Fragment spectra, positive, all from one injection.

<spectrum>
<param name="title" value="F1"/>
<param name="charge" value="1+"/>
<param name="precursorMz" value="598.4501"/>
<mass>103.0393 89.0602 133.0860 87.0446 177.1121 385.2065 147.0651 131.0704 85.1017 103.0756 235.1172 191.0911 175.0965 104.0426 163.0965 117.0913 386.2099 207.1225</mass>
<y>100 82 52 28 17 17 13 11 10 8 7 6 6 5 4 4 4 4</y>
<ion>"C4H7O3+" "C4H9O2+" "" "C4H7O2+" "C8H17O4+" "C16H33O10+" "C6H11O4+" "C6H11O3+" "C6H13+" "C5H11O2+" "C10H19O6+" "C8H15O5+" "C8H15O4+" "" "C7H15O4+" "C6H13O2+" "" ""</ion>
</spectrum>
Ion C30H64NO10+, likely [M+NH4]+ of C30H60O10; structure open. Likely class: Carboxylic acids and derivatives. It comes off at 5.7 min.

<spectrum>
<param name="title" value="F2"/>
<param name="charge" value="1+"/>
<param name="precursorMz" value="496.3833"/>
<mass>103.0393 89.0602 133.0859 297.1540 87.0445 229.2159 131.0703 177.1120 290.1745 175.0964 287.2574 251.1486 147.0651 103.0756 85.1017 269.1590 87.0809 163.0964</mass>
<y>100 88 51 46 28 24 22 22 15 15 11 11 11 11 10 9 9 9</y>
<ion>"C4H7O3+" "C4H9O2+" "" "C12H25O8+" "C4H7O2+" "C14H29O2+" "C6H11O3+" "C8H17O4+" "" "C8H15O4+" "C17H35O3+" "C11H23O6+" "C6H11O4+" "C5H11O2+" "C6H13+" "C11H25O7+" "C5H11O+" "C7H15O4+"</ion>
</spectrum>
Ion C25H54NO8+, likely [M+NH4]+ of C25H50O8; structure open. Likely class: Carboxylic acids and derivatives. It comes off at 5.6 min.
Chance of each structure for C25H50O8 [M+NH4]+: 0.07 CCCCCCCCCCCCCOCCOCCOCCOCCOCCOCC(=O)O; 0.03 CCCCCCCCCCCCCOC(=O)COCCOCCOCCOCCOCCO (in silico); 0.90 something else

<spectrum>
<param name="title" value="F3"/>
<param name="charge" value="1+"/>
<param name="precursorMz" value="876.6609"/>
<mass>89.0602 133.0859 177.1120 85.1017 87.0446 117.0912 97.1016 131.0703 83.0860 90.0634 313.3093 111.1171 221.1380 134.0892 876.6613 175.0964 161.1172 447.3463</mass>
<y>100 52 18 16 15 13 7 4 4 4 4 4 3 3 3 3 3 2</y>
<ion>"C4H9O2+" "" "C8H17O4+" "C6H13+" "C4H7O2+" "C6H13O2+" "C7H13+" "C6H11O3+" "C6H11+" "" "" "" "" "" "C44H94NO15+ (precursor)" "" "" ""</ion>
</spectrum>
Ion C44H94NO15+, likely [M+NH4]+ of C44H90O15; structure open. Likely class: Organooxygen compounds. It comes off at 5.9 min.
Chance of each structure for C44H90O15 [M+NH4]+: 0.43 CCCCCCCCCCCCCCCCOCCOCCOCCOCCOCCOCCOCCOCCOCCOCCOCCOCCOCCOCCO; 0.57 something else

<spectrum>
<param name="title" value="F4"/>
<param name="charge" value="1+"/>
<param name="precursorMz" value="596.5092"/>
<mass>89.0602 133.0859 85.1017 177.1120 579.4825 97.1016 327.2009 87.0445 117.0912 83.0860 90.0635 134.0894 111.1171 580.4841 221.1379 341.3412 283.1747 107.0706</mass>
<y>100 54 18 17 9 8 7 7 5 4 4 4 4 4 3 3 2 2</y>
<ion>"" "" "C6H13+" "" "C32H67O8+ (NH3 lost)" "C7H13+" "C14H31O8+" "C4H7O2+" "C6H13O2+" "C6H11+" "" "" "" "" "" "" "" ""</ion>
</spectrum>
Ion C32H70NO8+, likely [M+NH4]+ of C32H66O8; structure open. Likely class: Organooxygen compounds. It comes off at 6.3 min.
Chance of each structure for C32H66O8 [M+NH4]+: 0.51 CCCCCCCCCCCCCCCCCCOCCOCCOCCOCCOCCOCCOCCO; 0.49 something else

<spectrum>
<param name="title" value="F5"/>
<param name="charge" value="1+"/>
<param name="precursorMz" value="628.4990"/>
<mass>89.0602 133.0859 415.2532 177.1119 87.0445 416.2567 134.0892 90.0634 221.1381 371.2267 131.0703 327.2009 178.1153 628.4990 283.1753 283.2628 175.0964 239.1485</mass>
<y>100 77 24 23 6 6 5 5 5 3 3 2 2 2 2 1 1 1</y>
<ion>"C4H9O2+" "" "C18H39O10+" "C8H17O4+" "C4H7O2+" "" "" "" "C10H21O5+" "" "" "" "" "C32H70NO10+ (precursor)" "" "" "" ""</ion>
</spectrum>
Ion C32H70NO10+, likely [M+NH4]+ of C32H66O10; structure open. Likely class: Organooxygen compounds. It comes off at 5.7 min.
Chance of each structure for C32H66O10 [M+NH4]+: 0.50 CCCCCCCCCCCCCCOCCOCCOCCOCCOCCOCCOCCOCCOCCO; 0.50 something else

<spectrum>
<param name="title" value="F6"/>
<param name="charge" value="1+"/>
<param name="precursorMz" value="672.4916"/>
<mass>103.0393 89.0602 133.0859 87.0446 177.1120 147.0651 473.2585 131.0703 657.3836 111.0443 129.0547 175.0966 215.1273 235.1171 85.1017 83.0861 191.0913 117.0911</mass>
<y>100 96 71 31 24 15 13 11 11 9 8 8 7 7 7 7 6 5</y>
<ion>"C4H7O3+" "C4H9O2+" "" "C4H7O2+" "C8H17O4+" "C6H11O4+" "C20H41O12+" "C6H11O3+" "" "C6H7O2+" "C6H9O3+" "C8H15O4+" "C11H19O4+" "C10H19O6+" "C6H13+" "C6H11+" "C8H15O5+" "C6H13O2+"</ion>
</spectrum>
Ion C33H70NO12+, likely [M+NH4]+ of C33H66O12; structure open. Likely class: Carboxylic acids and derivatives. It comes off at 5.6 min.

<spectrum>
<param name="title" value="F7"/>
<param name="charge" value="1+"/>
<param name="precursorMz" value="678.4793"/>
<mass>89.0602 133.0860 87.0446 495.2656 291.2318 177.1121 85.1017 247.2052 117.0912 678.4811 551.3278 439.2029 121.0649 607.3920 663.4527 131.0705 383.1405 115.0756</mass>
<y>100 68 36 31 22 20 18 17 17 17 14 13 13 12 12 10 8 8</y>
<ion>"C4H9O2+" "" "C4H7O2+" "" "C19H31O2+" "C8H17O4+" "C6H13+" "C17H27O+" "C6H13O2+" "C35H68NO11+ (precursor)" "" "" "C8H9O+" "" "" "C6H11O3+" "" "C6H11O2+"</ion>
</spectrum>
Ion formula C35H68NO11+; adduct and structure open. It comes off at 6.1 min.

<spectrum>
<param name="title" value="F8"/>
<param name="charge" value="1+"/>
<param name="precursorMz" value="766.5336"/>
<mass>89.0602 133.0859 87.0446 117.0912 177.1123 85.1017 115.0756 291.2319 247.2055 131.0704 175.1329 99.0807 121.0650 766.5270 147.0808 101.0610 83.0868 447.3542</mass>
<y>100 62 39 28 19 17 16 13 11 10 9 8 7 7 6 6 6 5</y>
<ion>"C4H9O2+" "" "C4H7O2+" "C6H13O2+" "C8H17O4+" "C6H13+" "C6H11O2+" "C19H31O2+" "C17H27O+" "C6H11O3+" "C9H19O3+" "C6H11O+" "C8H9O+" "C39H76NO13+ (precursor)" "C10H11O+" "" "" ""</ion>
</spectrum>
Ion C39H76NO13+, likely [M+NH4]+ of C39H72O13; structure open. Likely class: Phenol ethers. It comes off at 6.1 min.
Chance of each structure for C39H72O13 [M+NH4]+: 0.47 CCCCCCCCCc1ccc(OCCOCCOCCOCCOCCOCCOCCOCCOCCOCCOCCOCCO)cc1; 0.53 something else

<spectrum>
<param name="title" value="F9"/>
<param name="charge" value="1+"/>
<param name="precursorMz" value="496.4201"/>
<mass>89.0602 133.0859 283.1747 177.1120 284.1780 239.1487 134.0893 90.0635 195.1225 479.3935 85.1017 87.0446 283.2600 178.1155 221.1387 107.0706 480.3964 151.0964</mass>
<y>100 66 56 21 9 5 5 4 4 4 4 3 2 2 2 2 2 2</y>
<ion>"" "" "C12H27O7+" "" "" "C10H23O6+" "" "" "C8H19O5+" "C26H55O7+ (NH3 lost)" "C6H13+" "" "" "" "" "" "" ""</ion>
</spectrum>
Ion C26H58NO7+, likely [M+NH4]+ of C26H54O7; structure open. It comes off at 5.8 min.
Chance of each structure for C26H54O7 [M+NH4]+: 0.30 3,6,9,12,15,18-Hexaoxadotriacontan-1-ol, CCCCCCCCCCCCCCOCCOCCOCCOCCOCCOCCO; 0.07 CCCCCCCCCCCCC(C)OCCOCCOCCOCCOCCOCCO (in silico); 0.63 something else

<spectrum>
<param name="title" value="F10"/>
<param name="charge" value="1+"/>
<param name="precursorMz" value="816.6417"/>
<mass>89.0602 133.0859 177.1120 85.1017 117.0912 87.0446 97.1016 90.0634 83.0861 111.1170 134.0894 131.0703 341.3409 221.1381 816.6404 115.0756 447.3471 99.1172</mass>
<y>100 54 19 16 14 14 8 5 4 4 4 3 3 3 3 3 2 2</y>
<ion>"C4H9O2+" "" "C8H17O4+" "C6H13+" "C6H13O2+" "C4H7O2+" "C7H13+" "" "C6H11+" "" "" "" "" "" "C42H90NO13+ (precursor)" "" "" ""</ion>
</spectrum>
Ion C42H90NO13+, likely [M+NH4]+ of C42H86O13; structure open. Likely class: Organooxygen compounds. It comes off at 6.3 min.
Chance of each structure for C42H86O13 [M+NH4]+: 0.30 CCCCCCCCCCCCCCCCCCOCCOCCOCCOCCOCCOCCOCCOCCOCCOCCOCCOCCO; 0.70 something else

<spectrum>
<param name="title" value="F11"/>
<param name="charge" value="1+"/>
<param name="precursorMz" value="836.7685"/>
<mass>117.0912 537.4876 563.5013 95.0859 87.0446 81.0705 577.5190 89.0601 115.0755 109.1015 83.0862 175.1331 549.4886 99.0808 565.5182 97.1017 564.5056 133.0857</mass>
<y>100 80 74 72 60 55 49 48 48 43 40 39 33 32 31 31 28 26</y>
<ion>"C6H13O2+" "C34H65O4+" "C36H67O4+" "C7H11+" "C4H7O2+" "C6H9+" "C37H69O4+" "" "C6H11O2+" "C8H13+" "C6H11+" "C9H19O3+" "C35H65O4+" "C6H11O+" "C36H69O4+" "C7H13+" "" ""</ion>
</spectrum>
triacylglycerol; TG 49:1; C52H98O6; [M+NH4]+. Sum composition; the individual chains are not resolved. It comes off at 7.4 min.

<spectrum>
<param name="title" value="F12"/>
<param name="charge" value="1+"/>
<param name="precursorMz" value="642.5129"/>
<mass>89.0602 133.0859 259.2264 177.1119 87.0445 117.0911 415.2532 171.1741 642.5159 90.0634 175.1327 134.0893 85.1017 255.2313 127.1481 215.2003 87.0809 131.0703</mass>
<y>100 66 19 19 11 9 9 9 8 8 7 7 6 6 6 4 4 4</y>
<ion>"C4H9O2+" "" "C15H31O3+" "C8H17O4+" "C4H7O2+" "C6H13O2+" "C18H39O10+" "C11H23O+" "C33H72NO10+ (precursor)" "" "C9H19O3+" "" "C6H13+" "C16H31O2+" "C9H19+" "C13H27O2+" "" ""</ion>
</spectrum>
Ion C33H72NO10+, likely [M+NH4]+ of C33H68O10; structure open. It comes off at 5.6 min.
Chance of each structure for C33H68O10 [M+NH4]+: 0.51 CCCCCCCCCCCCCCCOCCOCCOCCOCCOCCOCCOCCOCCOCCO; 0.49 something else

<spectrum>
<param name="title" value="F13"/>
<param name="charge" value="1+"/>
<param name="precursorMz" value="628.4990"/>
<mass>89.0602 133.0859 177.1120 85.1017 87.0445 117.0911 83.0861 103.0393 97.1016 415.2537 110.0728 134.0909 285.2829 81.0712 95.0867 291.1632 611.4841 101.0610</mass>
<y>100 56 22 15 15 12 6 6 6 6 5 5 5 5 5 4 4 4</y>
<ion>"C4H9O2+" "" "C8H17O4+" "C6H13+" "C4H7O2+" "C6H13O2+" "C6H11+" "C4H7O3+" "C7H13+" "C18H39O10+" "" "" "" "" "" "" "" ""</ion>
</spectrum>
Ion C32H70NO10+, likely [M+NH4]+ of C32H66O10; structure open. Likely class: Organooxygen compounds. It comes off at 6.1 min.
Chance of each structure for C32H66O10 [M+NH4]+: 0.50 CCCCCCCCCCCCCCOCCOCCOCCOCCOCCOCCOCCOCCOCCO; 0.50 something else

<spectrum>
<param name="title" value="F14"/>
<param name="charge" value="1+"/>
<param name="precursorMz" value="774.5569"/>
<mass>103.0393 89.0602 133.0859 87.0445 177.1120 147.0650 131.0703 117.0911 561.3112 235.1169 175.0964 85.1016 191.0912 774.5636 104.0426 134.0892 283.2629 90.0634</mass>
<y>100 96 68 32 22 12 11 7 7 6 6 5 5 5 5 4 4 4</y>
<ion>"C4H7O3+" "C4H9O2+" "" "C4H7O2+" "C8H17O4+" "C6H11O4+" "C6H11O3+" "C6H13O2+" "C24H49O14+" "C10H19O6+" "C8H15O4+" "C6H13+" "C8H15O5+" "C38H80NO14+ (precursor)" "" "" "C18H35O2+" ""</ion>
</spectrum>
Ion C38H80NO14+, likely [M+NH4]+ of C38H76O14; structure open. Likely class: Carboxylic acids and derivatives. It comes off at 5.7 min.
Chance of each structure for C38H76O14 [M+NH4]+: 0.20 CCCCCCCCCCCCCCOCCOCCOCCOCCOCCOCCOCCOCCOCCOCCOCCOCC(=O)O; 0.08 CCCCCCCCCCCCCCOC(=O)COCCOCCOCCOCCOCCOCCOCCOCCOCCOCCOCCO (in silico); 0.07 CCCCCCCCCCOCCOCCOCCOCCOCCOCCOCCOCCOCCOCCOCCOCC(=O)OC(C)(C)C; 0.65 something else

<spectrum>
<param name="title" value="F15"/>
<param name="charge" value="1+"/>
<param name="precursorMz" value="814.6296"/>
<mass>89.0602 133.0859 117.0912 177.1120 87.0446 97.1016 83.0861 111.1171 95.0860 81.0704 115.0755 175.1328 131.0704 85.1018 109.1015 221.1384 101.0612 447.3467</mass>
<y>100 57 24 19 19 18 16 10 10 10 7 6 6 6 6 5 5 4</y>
<ion>"C4H9O2+" "" "C6H13O2+" "C8H17O4+" "C4H7O2+" "C7H13+" "C6H11+" "C8H15+" "C7H11+" "C6H9+" "C6H11O2+" "C9H19O3+" "C6H11O3+" "C6H13+" "C8H13+" "C10H21O5+" "" "C28H47O4+"</ion>
</spectrum>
Ion C42H88NO13+, likely [M+NH4]+ of C42H84O13; structure open. Likely class: Organooxygen compounds. It comes off at 6.0 min.
Chance of each structure for C42H84O13 [M+NH4]+: 0.14 CCCCCCCCC=CCCCCCCCCOCCOCCOCCOCCOCCOCCOCCOCCOCCOCCOCCOCCO (in silico); 0.86 something else

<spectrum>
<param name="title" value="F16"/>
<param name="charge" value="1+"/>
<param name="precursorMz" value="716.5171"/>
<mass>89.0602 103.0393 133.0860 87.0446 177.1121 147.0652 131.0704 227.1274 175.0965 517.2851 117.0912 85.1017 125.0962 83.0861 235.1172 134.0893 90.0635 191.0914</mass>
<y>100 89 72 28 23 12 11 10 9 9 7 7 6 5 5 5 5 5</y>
<ion>"C4H9O2+" "C4H7O3+" "" "C4H7O2+" "C8H17O4+" "C6H11O4+" "C6H11O3+" "C12H19O4+" "C8H15O4+" "C22H45O13+" "C6H13O2+" "C6H13+" "C8H13O+" "C6H11+" "C10H19O6+" "" "" "C8H15O5+"</ion>
</spectrum>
Ion C35H74NO13+, likely [M+NH4]+ of C35H70O13; structure open. Likely class: Carboxylic acids and derivatives. It comes off at 5.6 min.
Chance of each structure for C35H70O13 [M+NH4]+: 0.23 CCCCCCCCCCCCCOCCOCCOCCOCCOCCOCCOCCOCCOCCOCCOCC(=O)O; 0.05 CCCCCCCCCOCCOCCOCCOCCOCCOCCOCCOCCOCCOCCOCC(=O)OC(C)(C)C (in silico); 0.72 something else

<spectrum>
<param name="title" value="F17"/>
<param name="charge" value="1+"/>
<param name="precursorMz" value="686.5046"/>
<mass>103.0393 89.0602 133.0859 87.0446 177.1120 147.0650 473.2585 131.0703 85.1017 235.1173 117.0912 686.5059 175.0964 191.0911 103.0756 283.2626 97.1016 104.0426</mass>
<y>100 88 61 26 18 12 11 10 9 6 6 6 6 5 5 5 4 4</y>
<ion>"C4H7O3+" "C4H9O2+" "" "C4H7O2+" "C8H17O4+" "C6H11O4+" "C20H41O12+" "C6H11O3+" "C6H13+" "C10H19O6+" "C6H13O2+" "C34H72NO12+ (precursor)" "C8H15O4+" "C8H15O5+" "C5H11O2+" "C18H35O2+" "C7H13+" ""</ion>
</spectrum>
Ion C34H72NO12+, likely [M+NH4]+ of C34H68O12; structure open. It comes off at 5.7 min.
Chance of each structure for C34H68O12 [M+NH4]+: 0.11 CCCCCCCCCCCCCCOCCOCCOCCOCCOCCOCCOCCOCCOCCOCC(=O)O; 0.07 CCCCCCCCCCOCCOCCOCCOCCOCCOCCOCCOCCOCCOCC(=O)OC(C)(C)C; 0.05 CCCCCCCCCCCCCCOC(=O)COCCOCCOCCOCCOCCOCCOCCOCCOCCO (in silico); 0.77 something else

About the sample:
Source given for the study: environmental samples
Acquired on: Q Exactive
Study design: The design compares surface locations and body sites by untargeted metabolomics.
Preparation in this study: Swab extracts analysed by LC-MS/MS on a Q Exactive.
This injection: material: car surface swab; area: driver
Study: MS Human habitat Group 3
Tags: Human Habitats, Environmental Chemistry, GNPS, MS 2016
